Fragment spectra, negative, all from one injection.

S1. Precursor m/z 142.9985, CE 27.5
53.0030 / 114 "C3HO-", 58.0297 / 70, 59.0137 / 128 "C2H3O2-", 71.0138 / 492 "C3H3O2-", 82.0297 / 43, 87.0087 / 128 "C3H3O3-", 96.9930 / 153 "C4HO3-", 99.0089 / 52 "C4H3O3-", 102.0561 / 50, 112.9880 / 243 "C4HO4-", 115.0033 / 45 "C4H3O4-", 124.9879 / 500, 140.9830 / 100, 142.9985 / 999 "C5H3O5- precursor"
ID: Composition C5H3O5-; not identified further.

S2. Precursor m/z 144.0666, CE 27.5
57.0344 / 45 "C3H5O-", 58.0297 / 999 "C2H4NO-", 71.0137 / 113 "C3H3O2-", 73.0294 / 55 "C3H5O2-", 83.0504 / 53 "C5H7O-", 101.0244 / 55 "C4H5O3-", 102.0561 / 736 "C4H8NO2-", 115.0035 / 77, 144.0666 / 279 "C6H10NO3- precursor"
ID: Ion C6H10NO3-, likely [M-H]- of C6H11NO3; structure open. Likely class: Carboxylic acids and derivatives.
Possible structures for C6H11NO3 [M-H]- (probability): 4-acetamidobutanoate, CC(=O)NCCCC(=O)O, p=50% | 2-acetamidobutanoic acid, CCC(NC(C)=O)C(=O)O, p=5% | something else, p=45%

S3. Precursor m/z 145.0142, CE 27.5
57.0344 / 241 "C3H5O-", 59.0136 / 149 "C2H3O2-", 71.0137 / 586 "C3H3O2-", 73.0294 / 184 "C3H5O2-", 74.0247 / 80, 83.0138 / 138 "C4H3O2-", 87.0088 / 322 "C3H3O3-", 99.0091 / 92 "C4H3O3-", 101.0244 / 999 "C4H5O3-", 102.0560 / 747, 115.0035 / 345 "C4H3O4-", 127.0036 / 138 "C5H3O4-", 128.0351 / 368, 145.0138 / 299 "C5H5O5- precursor"
ID: Composition C5H5O5-; not identified further.

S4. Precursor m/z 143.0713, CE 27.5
55.0187 / 68 "C3H3O-", 57.0344 / 98 "C3H5O-", 59.0137 / 999 "C2H3O2-", 69.0345 / 113 "C4H5O-", 71.0137 / 559 "C3H3O2-", 81.0346 / 96 "C5H5O-", 85.0295 / 371 "C4H5O2-", 87.0087 / 94 "C3H3O3-", 87.0451 / 90 "C4H7O2-", 97.0295 / 93 "C5H5O2-", 97.0659 / 78 "C6H9O-", 99.0452 / 101 "C5H7O2-", 125.0246 / 171, 143.0714 / 179 "C7H11O3- precursor"
ID: Composition C7H11O3-; not identified further.

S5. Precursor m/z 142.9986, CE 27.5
53.0030 / 110 "C3HO-", 59.0137 / 105 "C2H3O2-", 69.0345 / 98, 71.0138 / 713 "C3H3O2-", 85.0295 / 320, 87.0088 / 106 "C3H3O3-", 87.0452 / 90, 96.9929 / 142 "C4HO3-", 112.9880 / 239 "C4HO4-", 113.0247 / 81, 124.9879 / 398, 125.0245 / 112, 140.9831 / 83, 142.9986 / 999 "C5H3O5- precursor"
ID: Composition C5H3O5-; not identified further.

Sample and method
Source given for the study: Erythrina variegata
Mass spectrometer: Q Exactive
Study: Reference metabolome of Erythrina variegata, several tissues, redundant spectra removed
